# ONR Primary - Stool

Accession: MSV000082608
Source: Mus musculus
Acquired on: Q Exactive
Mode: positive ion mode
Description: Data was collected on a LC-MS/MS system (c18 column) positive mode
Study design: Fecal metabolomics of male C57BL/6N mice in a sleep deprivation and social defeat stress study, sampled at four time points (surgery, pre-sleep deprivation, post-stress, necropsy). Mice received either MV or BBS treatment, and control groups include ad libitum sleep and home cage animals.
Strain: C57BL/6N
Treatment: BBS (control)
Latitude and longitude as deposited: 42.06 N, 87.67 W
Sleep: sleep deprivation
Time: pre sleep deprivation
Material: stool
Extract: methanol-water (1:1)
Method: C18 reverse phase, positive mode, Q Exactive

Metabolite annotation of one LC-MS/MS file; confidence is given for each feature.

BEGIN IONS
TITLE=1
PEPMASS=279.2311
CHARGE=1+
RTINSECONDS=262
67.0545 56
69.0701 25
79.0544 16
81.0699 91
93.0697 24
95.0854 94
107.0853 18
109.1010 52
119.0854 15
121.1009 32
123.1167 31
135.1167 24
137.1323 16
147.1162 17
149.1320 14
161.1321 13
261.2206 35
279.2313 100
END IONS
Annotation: Ion formula C18H31O2+; adduct and structure open. Likely class: Fatty Acyls.
Peaks: 67.0545 = C5H7+; 69.0701 = C5H9+; 79.0544 = C6H7+; 81.0699 = C6H9+; 93.0697 = C7H9+; 95.0854 = C7H11+; 107.0853 = C8H11+; 109.1010 = C8H13+; 119.0854 = C9H11+; 121.1009 = C9H13+; 123.1167 = C9H15+; 135.1167 = C10H15+; 137.1323 = C10H17+; 147.1162 = C11H15+; 149.1320 = C11H17+; 161.1321 = C12H17+; 261.2206 = C18H29O+; 279.2313 = C18H31O2+ precursor

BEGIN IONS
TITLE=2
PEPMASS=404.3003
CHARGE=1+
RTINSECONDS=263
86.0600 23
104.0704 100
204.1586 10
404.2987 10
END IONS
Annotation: Formula only (level 4): ion C21H42NO6+; adduct uncertain.
Peaks: 86.0600 = C4H8NO+; 104.0704 = C4H10NO2+; 204.1586 = C10H22NO3+; 404.2987 = C21H42NO6+ precursor

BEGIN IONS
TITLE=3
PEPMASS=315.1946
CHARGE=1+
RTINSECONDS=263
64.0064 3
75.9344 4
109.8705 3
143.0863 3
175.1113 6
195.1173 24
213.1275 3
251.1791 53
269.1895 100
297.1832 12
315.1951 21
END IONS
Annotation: Ion formula C20H27O3+; adduct and structure open. Likely class: Prenol lipids.
Peaks: 175.1113 = C12H15O+; 195.1173 = C15H15+; 251.1791 = C19H23+; 269.1895 = C19H25O+; 297.1832 = C20H25O2+; 315.1951 = C20H27O3+ precursor

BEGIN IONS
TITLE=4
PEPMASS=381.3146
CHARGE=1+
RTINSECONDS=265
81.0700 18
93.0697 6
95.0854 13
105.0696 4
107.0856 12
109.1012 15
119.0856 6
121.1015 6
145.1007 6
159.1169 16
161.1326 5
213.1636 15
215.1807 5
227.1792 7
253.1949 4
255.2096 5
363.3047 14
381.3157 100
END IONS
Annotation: Ion formula C27H41O+; adduct and structure open. Likely class: Steroids and steroid derivatives.
Peaks: 81.0700 = C6H9+; 93.0697 = C7H9+; 95.0854 = C7H11+; 105.0696 = C8H9+; 107.0856 = C8H11+; 109.1012 = C8H13+; 119.0856 = C9H11+; 121.1015 = C9H13+; 145.1007 = C11H13+; 159.1169 = C12H15+; 161.1326 = C12H17+; 213.1636 = C16H21+; 227.1792 = C17H23+; 253.1949 = C19H25+; 255.2096 = C19H27+; 363.3047 = C27H39+; 381.3157 = C27H41O+ precursor

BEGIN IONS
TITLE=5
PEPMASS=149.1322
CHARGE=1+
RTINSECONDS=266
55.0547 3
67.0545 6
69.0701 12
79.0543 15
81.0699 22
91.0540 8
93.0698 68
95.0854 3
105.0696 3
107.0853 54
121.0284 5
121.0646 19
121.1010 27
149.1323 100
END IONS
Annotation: Ion formula C11H17+; adduct and structure open.
Peaks: 55.0547 = C4H7+; 67.0545 = C5H7+; 69.0701 = C5H9+; 79.0543 = C6H7+; 81.0699 = C6H9+; 91.0540 = C7H7+; 93.0698 = C7H9+; 95.0854 = C7H11+; 105.0696 = C8H9+; 107.0853 = C8H11+; 121.1010 = C9H13+; 149.1323 = C11H17+ precursor

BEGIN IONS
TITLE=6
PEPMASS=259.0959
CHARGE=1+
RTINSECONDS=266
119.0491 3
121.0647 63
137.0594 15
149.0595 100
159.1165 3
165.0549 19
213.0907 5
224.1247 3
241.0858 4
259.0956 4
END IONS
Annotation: Best structure, with high confidence: O-Desmethylangolensin, CC(C(=O)c1ccc(O)cc1O)c1ccc(O)cc1 (C15H14O4, [M+H]+). Likely class: Stilbenes.
Peaks: 121.0647 = C8H9O+ (piece *C(C)c1ccc(O)cc1); 137.0594 = C8H9O2+; 149.0595 = C9H9O2+ (piece *C(=O)C(C)c1ccc(O)cc1); 165.0549 = C9H9O3+ (piece *C(C)C(=O)c1ccc(O)cc1O); 213.0907 = C14H13O2+; 241.0858 = C15H13O3+; 259.0956 = C15H15O4+ precursor
Structure candidates for C15H14O4 [M+H]+, most likely first: O-Desmethylangolensin, CC(C(=O)c1ccc(O)cc1O)c1ccc(O)cc1 0.96; not listed 0.04

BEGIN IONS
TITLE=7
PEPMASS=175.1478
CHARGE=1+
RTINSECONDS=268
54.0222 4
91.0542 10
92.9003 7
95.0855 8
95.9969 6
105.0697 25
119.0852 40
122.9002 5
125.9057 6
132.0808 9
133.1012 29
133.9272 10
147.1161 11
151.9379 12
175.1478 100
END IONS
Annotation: Ion formula C13H19+; adduct and structure open.
Peaks: 91.0542 = C7H7+; 95.0855 = C7H11+; 105.0697 = C8H9+; 119.0852 = C9H11+; 133.1012 = C10H13+; 147.1161 = C11H15+; 175.1478 = C13H19+ precursor

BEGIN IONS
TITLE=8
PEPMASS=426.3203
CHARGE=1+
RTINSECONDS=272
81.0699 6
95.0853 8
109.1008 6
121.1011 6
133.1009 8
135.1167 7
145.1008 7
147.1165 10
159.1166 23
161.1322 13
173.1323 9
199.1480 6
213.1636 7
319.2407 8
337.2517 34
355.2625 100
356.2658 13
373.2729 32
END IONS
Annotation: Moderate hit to cholic acid, CC(CCC(=O)O)C1CCC2C3C(O)CC4CC(O)CCC4(C)C3CC(O)C12C; C24H40O5 as [M+NH4]+. The formula is firmer than the structure. Class: Steroids and steroid derivatives.
Peaks: 81.0699 = C6H9+; 95.0853 = C7H11+; 109.1008 = C8H13+; 121.1011 = C9H13+; 133.1009 = C10H13+; 135.1167 = C10H15+; 145.1008 = C11H13+; 147.1165 = C11H15+; 159.1166 = C12H15+; 161.1322 = C12H17+; 173.1323 = C13H17+; 199.1480 = C15H19+; 213.1636 = C16H21+; 337.2517 = C24H33O+; 355.2625 = C24H35O2+; 373.2729 = C24H37O3+

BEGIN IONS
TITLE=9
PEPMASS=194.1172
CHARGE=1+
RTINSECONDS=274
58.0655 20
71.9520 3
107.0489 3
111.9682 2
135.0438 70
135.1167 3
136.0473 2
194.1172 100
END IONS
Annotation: Ion formula C11H16NO2+; adduct and structure open.
Peaks: 58.0655 = C3H8N+; 107.0489 = C7H7O+; 135.0438 = C8H7O2+; 194.1172 = C11H16NO2+ precursor
Structure candidates for C11H16NO2 [M]+, most likely first: (4-carboxyphenyl)methyl-trimethylazanium, C[N+](C)(C)Cc1ccc(C(=O)O)cc1 0.30; not listed 0.70

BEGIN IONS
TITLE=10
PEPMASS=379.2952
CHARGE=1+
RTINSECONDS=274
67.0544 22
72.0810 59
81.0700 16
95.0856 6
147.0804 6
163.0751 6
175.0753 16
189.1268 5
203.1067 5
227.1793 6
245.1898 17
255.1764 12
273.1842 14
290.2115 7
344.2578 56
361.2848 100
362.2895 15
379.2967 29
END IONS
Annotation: Ion C22H39N2O3+, likely [M+H]+ of C22H38N2O3; structure open.
Peaks: 67.0544 = C5H7+; 72.0810 = C4H10N+; 81.0700 = C6H9+; 95.0856 = C7H11+; 147.0804 = C10H11O+; 163.0751 = C10H11O2+; 175.0753 = C11H11O2+; 189.1268 = C13H17O+; 203.1067 = C13H15O2+; 245.1898 = C17H25O+; 290.2115 = C18H28NO2+; 344.2578 = C22H34NO2+; 361.2848 = C22H37N2O2+; 379.2967 = C22H39N2O3+ precursor

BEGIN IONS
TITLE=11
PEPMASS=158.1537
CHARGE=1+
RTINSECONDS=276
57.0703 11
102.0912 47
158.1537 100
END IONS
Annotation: Ion C9H20NO+, likely [M+H]+ of C9H19NO; structure open.
Peaks: 57.0703 = C4H9+; 102.0912 = C5H12NO+; 158.1537 = C9H20NO+ precursor

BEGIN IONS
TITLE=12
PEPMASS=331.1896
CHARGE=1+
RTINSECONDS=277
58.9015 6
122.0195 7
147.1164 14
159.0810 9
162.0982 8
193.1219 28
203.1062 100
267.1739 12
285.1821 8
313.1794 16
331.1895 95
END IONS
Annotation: Ion formula C20H27O4+; adduct and structure open.
Peaks: 147.1164 = C11H15+; 159.0810 = C11H11O+; 193.1219 = C12H17O2+; 203.1062 = C13H15O2+; 267.1739 = C19H23O+; 313.1794 = C20H25O3+; 331.1895 = C20H27O4+ precursor

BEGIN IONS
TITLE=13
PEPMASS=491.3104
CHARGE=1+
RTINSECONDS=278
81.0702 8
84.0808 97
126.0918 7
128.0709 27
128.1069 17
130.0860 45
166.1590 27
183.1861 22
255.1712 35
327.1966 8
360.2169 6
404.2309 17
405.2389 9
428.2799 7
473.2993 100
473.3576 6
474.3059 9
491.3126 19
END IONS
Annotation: Tentative composition C27H43N2O6+.
Peaks: 81.0702 = C6H9+; 84.0808 = C5H10N+; 126.0918 = C7H12NO+; 128.0709 = C6H10NO2+; 128.1069 = C7H14NO+; 130.0860 = C6H12NO2+; 166.1590 = C11H20N+; 183.1861 = C11H23N2+; 255.1712 = C13H23N2O3+; 327.1966 = C21H27O3+; 360.2169 = C21H30NO4+; 404.2309 = C22H32N2O5+•; 405.2389 = C22H33N2O5+; 428.2799 = C26H38NO4+; 473.2993 = C27H41N2O5+; 491.3126 = C27H43N2O6+ precursor

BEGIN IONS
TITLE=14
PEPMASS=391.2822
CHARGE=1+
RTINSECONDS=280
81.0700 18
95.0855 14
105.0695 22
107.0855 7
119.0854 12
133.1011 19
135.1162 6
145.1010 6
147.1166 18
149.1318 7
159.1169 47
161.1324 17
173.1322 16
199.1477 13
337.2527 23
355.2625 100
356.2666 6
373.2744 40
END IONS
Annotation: Ion formula C24H39O4+; adduct and structure open. Likely class: Steroids and steroid derivatives.
Peaks: 81.0700 = C6H9+; 95.0855 = C7H11+; 105.0695 = C8H9+; 107.0855 = C8H11+; 119.0854 = C9H11+; 133.1011 = C10H13+; 135.1162 = C10H15+; 145.1010 = C11H13+; 147.1166 = C11H15+; 149.1318 = C11H17+; 159.1169 = C12H15+; 161.1324 = C12H17+; 173.1322 = C13H17+; 199.1477 = C15H19+; 337.2527 = C24H33O+; 355.2625 = C24H35O2+; 373.2744 = C24H37O3+

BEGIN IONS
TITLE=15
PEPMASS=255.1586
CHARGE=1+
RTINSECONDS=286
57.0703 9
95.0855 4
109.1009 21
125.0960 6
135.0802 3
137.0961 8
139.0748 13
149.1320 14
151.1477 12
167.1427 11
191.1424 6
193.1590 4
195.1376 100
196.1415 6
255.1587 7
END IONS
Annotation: Ion formula C14H23O4+; adduct and structure open.
Peaks: 57.0703 = C4H9+; 109.1009 = C8H13+; 125.0960 = C8H13O+; 137.0961 = C9H13O+; 139.0748 = C8H11O2+; 149.1320 = C11H17+; 151.1477 = C11H19+; 167.1427 = C11H19O+; 191.1424 = C13H19O+; 195.1376 = C12H19O2+; 255.1587 = C14H23O4+ precursor

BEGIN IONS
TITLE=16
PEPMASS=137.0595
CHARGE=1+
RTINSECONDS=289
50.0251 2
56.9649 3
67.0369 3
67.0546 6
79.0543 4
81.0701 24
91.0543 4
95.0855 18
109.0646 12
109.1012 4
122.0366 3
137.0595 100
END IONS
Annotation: Ion formula C8H9O2+; adduct and structure open.
Peaks: 67.0546 = C5H7+; 79.0543 = C6H7+; 81.0701 = C6H9+; 91.0543 = C7H7+; 109.0646 = C7H9O+; 122.0366 = C7H6O2+•; 137.0595 = C8H9O2+ precursor

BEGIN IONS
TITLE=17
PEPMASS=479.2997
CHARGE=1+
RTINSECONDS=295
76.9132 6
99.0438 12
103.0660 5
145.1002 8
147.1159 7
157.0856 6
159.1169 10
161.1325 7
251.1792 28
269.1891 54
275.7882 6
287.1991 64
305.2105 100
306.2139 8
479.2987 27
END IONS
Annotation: Ion C27H43O7+, likely [M+H]+ of C27H42O7; structure open. Likely class: Steroids and steroid derivatives.
Peaks: 99.0438 = C5H7O2+; 145.1002 = C11H13+; 147.1159 = C11H15+; 157.0856 = C8H13O3+; 159.1169 = C12H15+; 161.1325 = C12H17+; 251.1792 = C19H23+; 269.1891 = C19H25O+; 287.1991 = C19H27O2+; 305.2105 = C19H29O3+; 479.2987 = C27H43O7+ precursor

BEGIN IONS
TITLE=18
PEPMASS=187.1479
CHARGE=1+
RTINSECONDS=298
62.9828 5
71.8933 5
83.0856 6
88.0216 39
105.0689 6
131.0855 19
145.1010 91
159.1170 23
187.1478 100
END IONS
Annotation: Ion formula C14H19+; adduct and structure open.
Peaks: 83.0856 = C6H11+; 105.0689 = C8H9+; 131.0855 = C10H11+; 145.1010 = C11H13+; 159.1170 = C12H15+; 187.1478 = C14H19+ precursor

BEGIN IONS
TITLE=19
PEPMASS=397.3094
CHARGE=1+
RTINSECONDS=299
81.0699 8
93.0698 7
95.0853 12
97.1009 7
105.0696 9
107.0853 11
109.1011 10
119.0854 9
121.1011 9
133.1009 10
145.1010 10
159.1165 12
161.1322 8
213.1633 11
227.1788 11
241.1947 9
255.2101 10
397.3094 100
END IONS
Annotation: Ion formula C27H41O2+; adduct and structure open. Likely class: Steroids and steroid derivatives.
Peaks: 81.0699 = C6H9+; 93.0698 = C7H9+; 95.0853 = C7H11+; 97.1009 = C7H13+; 105.0696 = C8H9+; 107.0853 = C8H11+; 109.1011 = C8H13+; 119.0854 = C9H11+; 121.1011 = C9H13+; 133.1009 = C10H13+; 145.1010 = C11H13+; 159.1165 = C12H15+; 161.1322 = C12H17+; 213.1633 = C16H21+; 227.1788 = C17H23+; 241.1947 = C18H25+; 255.2101 = C19H27+; 397.3094 = C27H41O2+ precursor
Structure candidates, most likely first: 3beta,7alpha-Dihydroxy-5-cholestenoate, CC(CCCC(C)C1CCC2C3C(O)C=C4CC(O)CCC4(C)C3CCC12C)C(=O)O as [M+H-2H2O]+ 0.22; CC(CCCC(C)C1CCC2C3C=CC4=CC(O)CCC4(C)C3CCC12C)C(=O)O as [M+H-H2O]+ 0.04; 3beta,4beta-dihydroxycholest-5-en-26-oate, CC(CCCC(C)C1CCC2C3CC=C4C(O)C(O)CCC4(C)C3CCC12C)C(=O)O as [M+H-2H2O]+ 0.04; not listed 0.70

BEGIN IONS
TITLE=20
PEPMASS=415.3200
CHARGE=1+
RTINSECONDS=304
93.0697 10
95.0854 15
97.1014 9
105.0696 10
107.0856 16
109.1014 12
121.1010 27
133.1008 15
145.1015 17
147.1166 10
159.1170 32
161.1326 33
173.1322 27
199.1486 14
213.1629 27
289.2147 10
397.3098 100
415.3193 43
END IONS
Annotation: Ion formula C27H43O3+; adduct and structure open. Likely class: Steroids and steroid derivatives.
Peaks: 93.0697 = C7H9+; 95.0854 = C7H11+; 97.1014 = C7H13+; 105.0696 = C8H9+; 107.0856 = C8H11+; 109.1014 = C8H13+; 121.1010 = C9H13+; 133.1008 = C10H13+; 145.1015 = C11H13+; 147.1166 = C11H15+; 159.1170 = C12H15+; 161.1326 = C12H17+; 173.1322 = C13H17+; 199.1486 = C15H19+; 213.1629 = C16H21+; 289.2147 = C19H29O2+; 397.3098 = C27H41O2+; 415.3193 = C27H43O3+ precursor

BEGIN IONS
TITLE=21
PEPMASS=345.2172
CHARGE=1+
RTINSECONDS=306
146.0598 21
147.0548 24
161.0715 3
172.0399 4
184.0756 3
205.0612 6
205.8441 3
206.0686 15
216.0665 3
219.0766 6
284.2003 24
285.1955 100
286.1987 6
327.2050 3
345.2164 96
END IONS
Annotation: Ion C20H29N2O3+, likely [M+H]+ of C20H28N2O3; structure open.
Peaks: 146.0598 = C9H8NO+; 147.0548 = C8H7N2O+; 205.0612 = C10H9N2O3+; 206.0686 = C10H10N2O3+•; 219.0766 = C11H11N2O3+; 284.2003 = C19H26NO+; 285.1955 = C18H25N2O+; 345.2164 = C20H29N2O3+ precursor

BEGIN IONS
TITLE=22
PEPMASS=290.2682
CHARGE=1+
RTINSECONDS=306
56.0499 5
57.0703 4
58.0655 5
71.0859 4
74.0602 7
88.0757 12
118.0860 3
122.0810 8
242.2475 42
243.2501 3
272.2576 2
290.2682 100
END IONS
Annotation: Ion formula C16H36NO3+; adduct and structure open. Likely class: Organonitrogen compounds.
Peaks: 56.0499 = C3H6N+; 57.0703 = C4H9+; 58.0655 = C3H8N+; 71.0859 = C5H11+; 74.0602 = C3H8NO+; 88.0757 = C4H10NO+; 118.0860 = C5H12NO2+; 122.0810 = C4H12NO3+; 242.2475 = C15H32NO+; 272.2576 = C16H34NO2+; 290.2682 = C16H36NO3+ precursor

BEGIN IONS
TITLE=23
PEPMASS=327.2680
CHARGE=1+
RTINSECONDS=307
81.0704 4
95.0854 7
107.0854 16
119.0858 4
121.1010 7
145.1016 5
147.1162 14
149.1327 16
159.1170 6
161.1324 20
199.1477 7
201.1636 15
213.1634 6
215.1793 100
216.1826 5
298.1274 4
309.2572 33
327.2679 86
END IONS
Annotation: Ion formula C23H35O+; adduct and structure open. Likely class: Steroids and steroid derivatives.
Peaks: 95.0854 = C7H11+; 107.0854 = C8H11+; 119.0858 = C9H11+; 121.1010 = C9H13+; 145.1016 = C11H13+; 147.1162 = C11H15+; 149.1327 = C11H17+; 159.1170 = C12H15+; 161.1324 = C12H17+; 199.1477 = C15H19+; 201.1636 = C15H21+; 213.1634 = C16H21+; 215.1793 = C16H23+; 309.2572 = C23H33+; 327.2679 = C23H35O+ precursor

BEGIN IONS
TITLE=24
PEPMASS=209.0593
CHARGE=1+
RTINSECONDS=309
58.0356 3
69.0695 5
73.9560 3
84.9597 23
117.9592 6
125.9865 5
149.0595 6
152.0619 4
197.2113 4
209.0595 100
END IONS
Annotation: No annotation.

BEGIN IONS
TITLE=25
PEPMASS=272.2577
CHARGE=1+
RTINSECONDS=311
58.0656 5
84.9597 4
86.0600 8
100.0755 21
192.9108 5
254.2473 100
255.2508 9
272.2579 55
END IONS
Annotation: Ion C16H34NO2+, likely [M+H]+ of C16H33NO2; structure open.
Peaks: 58.0656 = C3H8N+; 86.0600 = C4H8NO+; 100.0755 = C5H10NO+; 254.2473 = C16H32NO+; 272.2579 = C16H34NO2+ precursor
Structure candidates for C16H33NO2 [M+H]+, most likely first: CCCCCCCCCCCCN1CCOC(O)C1 (in silico) 0.11; not listed 0.89

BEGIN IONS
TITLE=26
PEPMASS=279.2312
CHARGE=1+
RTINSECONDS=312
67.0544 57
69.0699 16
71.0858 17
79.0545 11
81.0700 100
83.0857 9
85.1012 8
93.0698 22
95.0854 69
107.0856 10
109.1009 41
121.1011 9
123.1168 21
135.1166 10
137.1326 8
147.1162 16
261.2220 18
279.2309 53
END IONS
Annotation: Ion formula C18H31O2+; adduct and structure open. Likely class: Fatty Acyls.
Peaks: 67.0544 = C5H7+; 69.0699 = C5H9+; 71.0858 = C5H11+; 79.0545 = C6H7+; 81.0700 = C6H9+; 83.0857 = C6H11+; 85.1012 = C6H13+; 93.0698 = C7H9+; 95.0854 = C7H11+; 107.0856 = C8H11+; 109.1009 = C8H13+; 121.1011 = C9H13+; 123.1168 = C9H15+; 135.1166 = C10H15+; 137.1326 = C10H17+; 147.1162 = C11H15+; 261.2220 = C18H29O+; 279.2309 = C18H31O2+ precursor

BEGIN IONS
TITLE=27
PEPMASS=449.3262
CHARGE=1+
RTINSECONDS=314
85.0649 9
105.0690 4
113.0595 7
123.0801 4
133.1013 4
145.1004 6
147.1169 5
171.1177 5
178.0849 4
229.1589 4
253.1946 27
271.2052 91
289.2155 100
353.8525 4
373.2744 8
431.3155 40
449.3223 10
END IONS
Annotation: Ion C27H45O5+, likely [M+H]+ of C27H44O5; structure open. Likely class: Steroids and steroid derivatives.
Peaks: 85.0649 = C5H9O+; 113.0595 = C6H9O2+; 145.1004 = C11H13+; 147.1169 = C11H15+; 229.1589 = C16H21O+; 271.2052 = C19H27O+; 289.2155 = C19H29O2+; 373.2744 = C24H37O3+; 431.3155 = C27H43O4+; 449.3223 = C27H45O5+ precursor

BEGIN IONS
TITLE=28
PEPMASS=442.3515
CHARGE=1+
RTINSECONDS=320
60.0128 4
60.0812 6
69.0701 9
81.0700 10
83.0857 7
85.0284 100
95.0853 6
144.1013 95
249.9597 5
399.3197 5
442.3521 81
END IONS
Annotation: Lipid: CAR 18:1;O (C25H47NO5, [M+H]+). Only the carbons, unsaturation and extra oxygens of the chain are known.
Peaks: 60.0812 = C3H10N+; 69.0701 = C5H9+; 81.0700 = C6H9+; 83.0857 = C6H11+; 85.0284 = C4H5O2+; 95.0853 = C7H11+; 144.1013 = C7H14NO2+; 442.3521 = C25H48NO5+ precursor

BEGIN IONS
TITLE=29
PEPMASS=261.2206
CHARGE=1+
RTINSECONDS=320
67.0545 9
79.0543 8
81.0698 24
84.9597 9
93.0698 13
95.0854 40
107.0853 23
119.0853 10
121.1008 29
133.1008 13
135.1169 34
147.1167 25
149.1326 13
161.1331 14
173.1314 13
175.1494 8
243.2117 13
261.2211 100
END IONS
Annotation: Ion formula C18H29O+; adduct and structure open.
Peaks: 67.0545 = C5H7+; 79.0543 = C6H7+; 81.0698 = C6H9+; 93.0698 = C7H9+; 95.0854 = C7H11+; 107.0853 = C8H11+; 119.0853 = C9H11+; 121.1008 = C9H13+; 133.1008 = C10H13+; 135.1169 = C10H15+; 147.1167 = C11H15+; 149.1326 = C11H17+; 161.1331 = C12H17+; 173.1314 = C13H17+; 261.2211 = C18H29O+ precursor
